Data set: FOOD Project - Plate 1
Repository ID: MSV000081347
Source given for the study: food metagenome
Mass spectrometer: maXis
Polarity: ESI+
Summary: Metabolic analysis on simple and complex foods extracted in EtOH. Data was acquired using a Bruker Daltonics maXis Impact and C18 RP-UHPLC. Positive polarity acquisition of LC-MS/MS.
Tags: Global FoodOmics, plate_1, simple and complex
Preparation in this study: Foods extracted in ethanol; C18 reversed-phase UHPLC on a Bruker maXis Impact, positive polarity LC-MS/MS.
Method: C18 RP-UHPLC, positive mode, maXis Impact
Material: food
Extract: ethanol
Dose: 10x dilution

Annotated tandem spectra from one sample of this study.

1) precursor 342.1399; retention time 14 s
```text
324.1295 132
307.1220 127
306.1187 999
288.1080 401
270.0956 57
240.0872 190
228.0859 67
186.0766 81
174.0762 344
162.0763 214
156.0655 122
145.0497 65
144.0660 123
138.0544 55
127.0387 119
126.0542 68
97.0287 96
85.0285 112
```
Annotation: C12H24NO10+; most likely C12H23NO10 as [M+H]+. No structure assigned. (p = 0.97).
Peak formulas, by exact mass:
324.1295 = C12H22NO9+ (loss of H2O)
306.1187 = C12H20NO8+ (loss of 2 H2O)
288.1080 = C12H18NO7+ (loss of 3 H2O)
240.0872 = C11H14NO5+
228.0859 = C10H14NO5+
186.0766 = C8H12NO4+
174.0762 = C7H12NO4+
162.0763 = C6H12NO4+
156.0655 = C7H10NO3+
145.0497 = C6H9O4+
144.0660 = C6H10NO3+
138.0544 = C7H8NO2+
127.0387 = C6H7O3+
126.0542 = C6H8NO2+
97.0287 = C5H5O2+
85.0285 = C4H5O2+

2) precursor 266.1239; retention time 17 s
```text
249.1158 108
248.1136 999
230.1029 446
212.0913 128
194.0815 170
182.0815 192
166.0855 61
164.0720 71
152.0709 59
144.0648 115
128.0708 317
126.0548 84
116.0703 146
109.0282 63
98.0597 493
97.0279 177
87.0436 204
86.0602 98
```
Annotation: Level 3: related to the [M+H]+ ion of a known compound, O=CC(NCC(O)C(O)CO)C(O)C(O)C(O)CO, with -H2O (-18.0106 Da). That gives C10H20NO7+. The formula is firmer than the structure.
Peak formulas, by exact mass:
248.1136 = C10H18NO6+ (loss of H2O)
230.1029 = C10H16NO5+ (loss of 2 H2O)
212.0913 = C10H14NO4+ (loss of 3 H2O)
194.0815 = C10H12NO3+ (loss of H8O4)
182.0815 = C9H12NO3+ (loss of CH8O4)
166.0855 = C9H12NO2+
152.0709 = C8H10NO2+
144.0648 = C6H10NO3+
128.0708 = C6H10NO2+
126.0548 = C6H8NO2+
116.0703 = C5H10NO2+
109.0282 = C6H5O2+
98.0597 = C5H8NO+
97.0279 = C5H5O2+
87.0436 = C4H7O2+
86.0602 = C4H8NO+

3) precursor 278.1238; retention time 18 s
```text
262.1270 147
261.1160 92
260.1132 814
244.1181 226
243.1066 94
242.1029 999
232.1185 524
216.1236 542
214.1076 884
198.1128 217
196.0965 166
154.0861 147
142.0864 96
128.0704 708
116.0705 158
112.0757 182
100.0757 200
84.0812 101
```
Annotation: C11H20NO7+; most likely C11H19NO7 as [M+H]+. No structure assigned. Class: Carboxylic acids and derivatives. (p = 0.98).
Chance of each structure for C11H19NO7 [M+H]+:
0.25 O=C(CN1CCCC1C(=O)O)C(O)C(O)C(O)CO
0.12 O=C(O)C1CCCN1CC1(O)OCC(O)C(O)C1O
0.07 N-(1-Deoxy-1-fructosyl)proline, O=C(O)C1CCCN1CC1(O)OC(CO)C(O)C1O
0.05 O=C(O)C1CCCN1C1C(O)OC(CO)C(O)C1O
0.51 other
Peak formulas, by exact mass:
260.1132 = C11H18NO6+ (loss of H2O)
242.1029 = C11H16NO5+ (loss of 2 H2O)
232.1185 = C10H18NO5+ (loss of CH2O2)
216.1236 = C10H18NO4+ (loss of CH2O3)
214.1076 = C10H16NO4+ (loss of CH2O2 + H2O)
198.1128 = C10H16NO3+ (loss of CH4O4)
196.0965 = C10H14NO3+ (loss of CH6O4)
154.0861 = C8H12NO2+
142.0864 = C7H12NO2+
128.0704 = C6H10NO2+
116.0705 = C5H10NO2+
112.0757 = C6H10NO+
100.0757 = C5H10NO+
84.0812 = C5H10N+

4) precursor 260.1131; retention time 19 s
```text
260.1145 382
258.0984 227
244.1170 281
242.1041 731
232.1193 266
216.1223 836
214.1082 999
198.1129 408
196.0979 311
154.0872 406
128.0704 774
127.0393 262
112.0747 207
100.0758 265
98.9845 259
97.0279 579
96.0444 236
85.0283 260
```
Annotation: Composition C11H18NO6+; not identified further. Class: Carboxylic acids and derivatives. (p = 0.99).
Chance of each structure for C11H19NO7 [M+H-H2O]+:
0.18 O=C(CN1CCCC1C(=O)O)C(O)C(O)C(O)CO
0.05 CC(C)C(N=CC1(O)OCC(O)C(O)C1O)C(=O)O
0.77 other
Peak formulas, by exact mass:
260.1145 = precursor
216.1223 = C10H18NO4+ (loss of CO2)
214.1082 = C10H16NO4+ (loss of CH2O2)
198.1129 = C10H16NO3+ (loss of CH2O3)
128.0704 = C6H10NO2+
127.0393 = C6H7O3+
112.0747 = C6H10NO+
100.0758 = C5H10NO+
97.0279 = C5H5O2+
96.0444 = C5H6NO+
85.0283 = C4H5O2+

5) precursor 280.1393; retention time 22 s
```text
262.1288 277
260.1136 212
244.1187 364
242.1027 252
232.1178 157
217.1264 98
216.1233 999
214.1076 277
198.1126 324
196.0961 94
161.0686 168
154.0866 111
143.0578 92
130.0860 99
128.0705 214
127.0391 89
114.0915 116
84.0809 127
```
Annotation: C11H22NO7+; most likely C11H21NO7 as [M+H]+. No structure assigned. Class: Carboxylic acids and derivatives. (p = 0.96).
Chance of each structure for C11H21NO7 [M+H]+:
0.22 CC(C)C(NCC(=O)C(O)C(O)C(O)CO)C(=O)O
0.20 N-(1-Deoxy-1-fructosyl)valine, CC(C)C(NCC1(O)OC(CO)C(O)C1O)C(=O)O
0.19 N-(1-deoxy-fructopyranos-1-yl)-valine betaine, CC(C)C(NCC1(O)OCC(O)C(O)C1O)C(=O)O
0.08 CC(C)C(NC(C=O)C(O)C(O)C(O)CO)C(=O)O
0.31 other
Peak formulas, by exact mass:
262.1288 = C11H20NO6+ (loss of H2O)
244.1187 = C11H18NO5+ (loss of 2 H2O)
232.1178 = C10H18NO5+ (loss of CH4O2)
216.1233 = C10H18NO4+ (loss of CH2O2 + H2O)
214.1076 = C10H16NO4+ (loss of CH6O3)
198.1126 = C10H16NO3+ (loss of CH6O4)
196.0961 = C10H14NO3+ (loss of CH8O4)
154.0866 = C8H12NO2+
130.0860 = C6H12NO2+
128.0705 = C6H10NO2+
127.0391 = C6H7O3+
114.0915 = C6H12NO+
84.0809 = C5H10N+

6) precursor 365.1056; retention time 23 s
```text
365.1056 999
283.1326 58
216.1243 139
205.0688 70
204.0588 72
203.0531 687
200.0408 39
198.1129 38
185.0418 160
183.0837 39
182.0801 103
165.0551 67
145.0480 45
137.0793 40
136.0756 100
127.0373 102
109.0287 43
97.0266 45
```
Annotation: Composition C12H22NaO11+; not identified further. (p = 1.00).
Peak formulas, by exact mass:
365.1056 = precursor
205.0688 = C6H14NaO6+
203.0531 = C6H12NaO6+
185.0418 = C6H10NaO5+
165.0551 = C9H9O3+
127.0373 = C4H8NaO3+
109.0287 = C6H5O2+
97.0266 = C3H6NaO2+

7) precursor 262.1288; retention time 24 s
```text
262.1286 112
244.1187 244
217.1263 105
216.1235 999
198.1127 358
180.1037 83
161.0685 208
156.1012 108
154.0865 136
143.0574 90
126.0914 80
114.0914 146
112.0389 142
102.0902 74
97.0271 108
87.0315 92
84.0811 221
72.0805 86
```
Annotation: Composition C11H20NO6+; not identified further. Class: Carboxylic acids and derivatives. (p = 0.99).
Peak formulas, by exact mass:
262.1286 = precursor
244.1187 = C11H18NO5+ (loss of H2O)
216.1235 = C10H18NO4+ (loss of CH2O2)
198.1127 = C10H16NO3+ (loss of CH2O2 + H2O)
156.1012 = C8H14NO2+
154.0865 = C8H12NO2+
126.0914 = C7H12NO+
114.0914 = C6H12NO+
112.0389 = C5H6NO2+
84.0811 = C5H10N+
72.0805 = C4H10N+

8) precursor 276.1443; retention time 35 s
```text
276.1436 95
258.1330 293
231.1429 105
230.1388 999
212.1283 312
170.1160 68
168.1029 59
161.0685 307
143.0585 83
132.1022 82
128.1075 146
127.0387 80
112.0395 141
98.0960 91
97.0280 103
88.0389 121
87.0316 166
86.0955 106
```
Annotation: Composition C12H22NO6+; not identified further. Class: Carboxylic acids and derivatives. (p = 1.00).
Peak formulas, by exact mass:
276.1436 = precursor
258.1330 = C12H20NO5+ (loss of H2O)
230.1388 = C11H20NO4+ (loss of CH2O2)
212.1283 = C11H18NO3+ (loss of CH2O2 + H2O)
132.1022 = C6H14NO2+
128.1075 = C7H14NO+
127.0387 = C6H7O3+
112.0395 = C5H6NO2+
98.0960 = C6H12N+
97.0280 = C5H5O2+
88.0389 = C3H6NO2+
86.0955 = C5H12N+

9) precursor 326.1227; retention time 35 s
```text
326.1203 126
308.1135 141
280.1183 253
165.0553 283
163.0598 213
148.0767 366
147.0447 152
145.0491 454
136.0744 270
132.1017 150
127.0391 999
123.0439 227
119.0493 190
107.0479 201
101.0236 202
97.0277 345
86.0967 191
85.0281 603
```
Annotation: Composition C15H20NO7+; not identified further. (p = 0.98).
Peak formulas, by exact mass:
326.1203 = precursor
308.1135 = C15H18NO6+ (loss of H2O)
280.1183 = C14H18NO5+ (loss of CH2O2)
165.0553 = C9H9O3+
163.0598 = C6H11O5+
147.0447 = C9H7O2+
145.0491 = C6H9O4+
132.1017 = C6H14NO2+
127.0391 = C6H7O3+
123.0439 = C7H7O2+
119.0493 = C8H7O+
101.0236 = C4H5O3+
97.0277 = C5H5O2+
86.0967 = C5H12N+
85.0281 = C4H5O2+

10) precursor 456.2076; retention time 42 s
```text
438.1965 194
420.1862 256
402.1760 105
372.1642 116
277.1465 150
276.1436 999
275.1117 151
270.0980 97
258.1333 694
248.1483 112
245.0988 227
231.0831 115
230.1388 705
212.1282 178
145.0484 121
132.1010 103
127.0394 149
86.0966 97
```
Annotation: C18H34NO12+; most likely C18H33NO12 as [M+H]+. No structure assigned. (p = 0.95).
Chance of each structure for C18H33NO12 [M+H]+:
0.23 CC(C)CC(NCC1(O)OCC(O)C(OC2OC(CO)C(O)C(O)C2O)C1O)C(=O)O
0.13 CC(C)CC(NCC1(O)OC(CO)C(OC2OC(CO)C(O)C(O)C2O)C1O)C(=O)O
0.64 other
Peak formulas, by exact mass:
438.1965 = C18H32NO11+ (loss of H2O)
420.1862 = C18H30NO10+ (loss of 2 H2O)
402.1760 = C18H28NO9+ (loss of 3 H2O)
372.1642 = C17H26NO8+ (loss of CH8O4)
276.1436 = C12H22NO6+
275.1117 = C12H19O7+
258.1333 = C12H20NO5+
248.1483 = C11H22NO5+
230.1388 = C11H20NO4+
212.1282 = C11H18NO3+
132.1010 = C6H14NO2+
127.0394 = C6H7O3+
86.0966 = C5H12N+

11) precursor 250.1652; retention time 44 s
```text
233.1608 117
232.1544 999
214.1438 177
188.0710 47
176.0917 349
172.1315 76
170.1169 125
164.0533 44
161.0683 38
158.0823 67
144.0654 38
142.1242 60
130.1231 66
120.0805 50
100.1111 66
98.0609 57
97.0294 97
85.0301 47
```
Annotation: C11H24NO5+; most likely C11H23NO5 as [M+H]+. No structure assigned. Class: Organooxygen compounds. (p = 0.97).
Chance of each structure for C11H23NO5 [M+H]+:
0.17 3,4,5,6-tetrahydroxy-2-(pentylamino)hexanal, CCCCCNC(C=O)C(O)C(O)C(O)CO
0.06 CC(C)CCNC(C=O)C(O)C(O)C(O)CO (in silico)
0.04 CC(C)CCNCC1OC(O)(CO)C(O)C1O
0.73 other
Peak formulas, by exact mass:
232.1544 = C11H22NO4+ (loss of H2O)
214.1438 = C11H20NO3+ (loss of 2 H2O)
176.0917 = C7H14NO4+ (loss of C4H10O)
170.1169 = C9H16NO2+ (loss of C2H8O3)
130.1231 = C7H16NO+
120.0805 = C8H10N+
100.1111 = C6H14N+
98.0609 = C5H8NO+

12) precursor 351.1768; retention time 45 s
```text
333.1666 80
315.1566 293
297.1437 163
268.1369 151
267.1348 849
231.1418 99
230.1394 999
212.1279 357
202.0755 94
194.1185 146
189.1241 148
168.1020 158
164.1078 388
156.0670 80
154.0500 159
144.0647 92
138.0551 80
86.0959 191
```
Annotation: C14H27N2O8+; most likely C14H26N2O8 as [M+H]+. No structure assigned. Class: Carboxylic acids and derivatives. (p = 0.99).
Chance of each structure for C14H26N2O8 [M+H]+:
0.10 CC(C)CC(NCC(=O)C(O)C(O)C(O)CO)C(=O)NCC(=O)O (in silico)
0.04 CCC(C)C(NCC(=O)C(O)C(O)C(O)CO)C(=O)NCC(=O)O (in silico)
0.86 other
Peak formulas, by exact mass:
333.1666 = C14H25N2O7+ (loss of H2O)
297.1437 = C14H21N2O5+ (loss of 3 H2O)
230.1394 = C11H20NO4+
212.1279 = C11H18NO3+
189.1241 = C8H17N2O3+
168.1020 = C9H14NO2+
164.1078 = C10H14NO+
154.0500 = C7H8NO3+
144.0647 = C6H10NO3+
138.0551 = C7H8NO2+
86.0959 = C5H12N+

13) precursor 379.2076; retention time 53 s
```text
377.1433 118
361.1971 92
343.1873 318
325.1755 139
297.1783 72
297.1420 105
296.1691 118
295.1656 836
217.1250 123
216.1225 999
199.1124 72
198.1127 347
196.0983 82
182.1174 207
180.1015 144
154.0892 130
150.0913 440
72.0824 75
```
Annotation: C16H31N2O8+; most likely C16H30N2O8 as [M+H]+. No structure assigned. Class: Carboxylic acids and derivatives. (p = 0.98).
Chance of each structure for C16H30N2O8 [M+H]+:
0.10 CC(C)C(NC(=O)C(NCC(=O)C(O)C(O)C(O)CO)C(C)C)C(=O)O (in silico)
0.04 CC(C)C(NC(=O)C(NCC1(O)OCC(O)C(O)C1O)C(C)C)C(=O)O (in silico)
0.86 other
Peak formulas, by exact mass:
361.1971 = C16H29N2O7+ (loss of H2O)
343.1873 = C16H27N2O6+ (loss of 2 H2O)
325.1755 = C16H25N2O5+ (loss of 3 H2O)
295.1656 = C15H23N2O4+ (loss of CH8O4)
216.1225 = C10H18NO4+
199.1124 = C14H15O+
198.1127 = C10H16NO3+
182.1174 = C10H16NO2+
180.1015 = C10H14NO2+
150.0913 = C9H12NO+

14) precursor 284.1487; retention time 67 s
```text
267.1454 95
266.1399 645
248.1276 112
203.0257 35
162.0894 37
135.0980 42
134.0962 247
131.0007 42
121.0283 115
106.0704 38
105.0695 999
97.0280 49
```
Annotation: C14H22NO5+; most likely C14H21NO5 as [M+H]+. No structure assigned. (p = 0.98).
Chance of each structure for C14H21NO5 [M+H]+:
0.14 3,4,5,6-tetrahydroxy-2-(2-phenylethylamino)hexanal, O=CC(NCCc1ccccc1)C(O)C(O)C(O)CO
0.05 OCC1OC(O)(CNCCc2ccccc2)C(O)C1O (in silico)
0.05 OC1COC(O)(CNCCc2ccccc2)C(O)C1O (in silico)
0.03 OCC1(O)OC(CNCCc2ccccc2)C(O)C1O
0.73 other
Peak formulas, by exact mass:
248.1276 = C14H18NO3+ (loss of 2 H2O)
134.0962 = C9H12N+
121.0283 = C7H5O2+
105.0695 = C8H9+
97.0280 = C5H5O2+

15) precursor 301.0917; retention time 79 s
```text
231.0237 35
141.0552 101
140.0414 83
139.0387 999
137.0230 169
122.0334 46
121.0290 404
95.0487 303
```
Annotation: C13H17O8+; most likely C13H16O8 as [M+H]+. No structure assigned. (p = 0.95).
Chance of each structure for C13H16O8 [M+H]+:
0.10 Benzoic acid + 1O, O-Hex, O=C(O)c1ccc(OC2OC(CO)C(O)C(O)C2O)cc1
0.09 1-(4-Hydroxybenzoyl)glucose, O=C(OC1OC(CO)C(O)C(O)C1O)c1ccc(O)cc1
0.81 other
Peak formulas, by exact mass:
141.0552 = C7H9O3+
139.0387 = C7H7O3+
137.0230 = C7H5O3+
121.0290 = C7H5O2+
95.0487 = C6H7O+

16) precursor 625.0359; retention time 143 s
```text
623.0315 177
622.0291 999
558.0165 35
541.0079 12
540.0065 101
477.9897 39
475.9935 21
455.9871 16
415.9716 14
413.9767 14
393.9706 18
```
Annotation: Unknown.

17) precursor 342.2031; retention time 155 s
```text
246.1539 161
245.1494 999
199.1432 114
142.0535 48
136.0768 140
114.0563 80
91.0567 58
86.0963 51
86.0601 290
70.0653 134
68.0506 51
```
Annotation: C16H28N3O5+; most likely C16H27N3O5 as [M+H]+. No structure assigned. Class: Carboxylic acids and derivatives. (p = 0.95).
Chance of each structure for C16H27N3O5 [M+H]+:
0.09 CCC(C)C(NC(=O)C1CC(O)CN1C(=O)C1CCCN1)C(=O)O (in silico)
0.05 CC(C)CC(NC(=O)C1CC(O)CN1C(=O)C1CCCN1)C(=O)O (in silico)
0.86 other
Peak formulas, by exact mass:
245.1494 = C11H21N2O4+ (loss of C5H7NO)
199.1432 = C10H19N2O2+
86.0963 = C5H12N+
86.0601 = C4H8NO+
70.0653 = C4H8N+

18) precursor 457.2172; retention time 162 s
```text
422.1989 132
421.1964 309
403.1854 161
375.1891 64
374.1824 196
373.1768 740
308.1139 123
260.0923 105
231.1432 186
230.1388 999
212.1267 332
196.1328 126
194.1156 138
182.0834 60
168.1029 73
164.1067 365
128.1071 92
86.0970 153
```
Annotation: C21H33N2O9+; most likely C21H32N2O9 as [M+H]+. No structure assigned. Class: Carboxylic acids and derivatives. (p = 0.96).
Peak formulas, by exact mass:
421.1964 = C21H29N2O7+ (loss of 2 H2O)
403.1854 = C21H27N2O6+ (loss of 3 H2O)
373.1768 = C20H25N2O5+ (loss of CH8O4)
230.1388 = C11H20NO4+
196.1328 = C11H18NO2+
164.1067 = C10H14NO+
128.1071 = C7H14NO+
86.0970 = C5H12N+

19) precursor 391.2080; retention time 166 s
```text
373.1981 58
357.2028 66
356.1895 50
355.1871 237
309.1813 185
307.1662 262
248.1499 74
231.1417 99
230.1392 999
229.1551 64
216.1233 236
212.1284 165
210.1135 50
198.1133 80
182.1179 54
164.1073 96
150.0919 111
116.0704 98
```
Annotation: C17H31N2O8+; most likely C17H30N2O8 as [M+H]+. No structure assigned. Class: Carboxylic acids and derivatives. (p = 0.92).
Chance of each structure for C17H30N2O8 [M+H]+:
0.17 CC(C)CC(NCC(=O)C(O)C(O)C(O)CO)C(=O)N1CCCC1C(=O)O (in silico)
0.03 CCC(C)C(NCC(=O)C(O)C(O)C(O)CO)C(=O)N1CCCC1C(=O)O (in silico)
0.80 other
Peak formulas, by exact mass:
355.1871 = C17H27N2O6+ (loss of 2 H2O)
309.1813 = C16H25N2O4+ (loss of CH6O4)
248.1499 = C11H22NO5+
230.1392 = C11H20NO4+
229.1551 = C11H21N2O3+
216.1233 = C10H18NO4+
212.1284 = C11H18NO3+
182.1179 = C10H16NO2+
164.1073 = C10H14NO+
150.0919 = C9H12NO+
116.0704 = C5H10NO2+

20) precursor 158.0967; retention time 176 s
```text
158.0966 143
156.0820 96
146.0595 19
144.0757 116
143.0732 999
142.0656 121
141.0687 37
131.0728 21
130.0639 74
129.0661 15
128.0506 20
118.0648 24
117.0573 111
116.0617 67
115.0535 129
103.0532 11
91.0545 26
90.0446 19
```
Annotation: Composition C11H12N+; not identified further. May be an in-source fragment. (p = 1.00).
Peak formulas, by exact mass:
158.0966 = precursor
143.0732 = C10H9N+•
142.0656 = C10H8N+ (loss of CH4)
117.0573 = C8H7N+•
115.0535 = C9H7+ (loss of C2H5N)
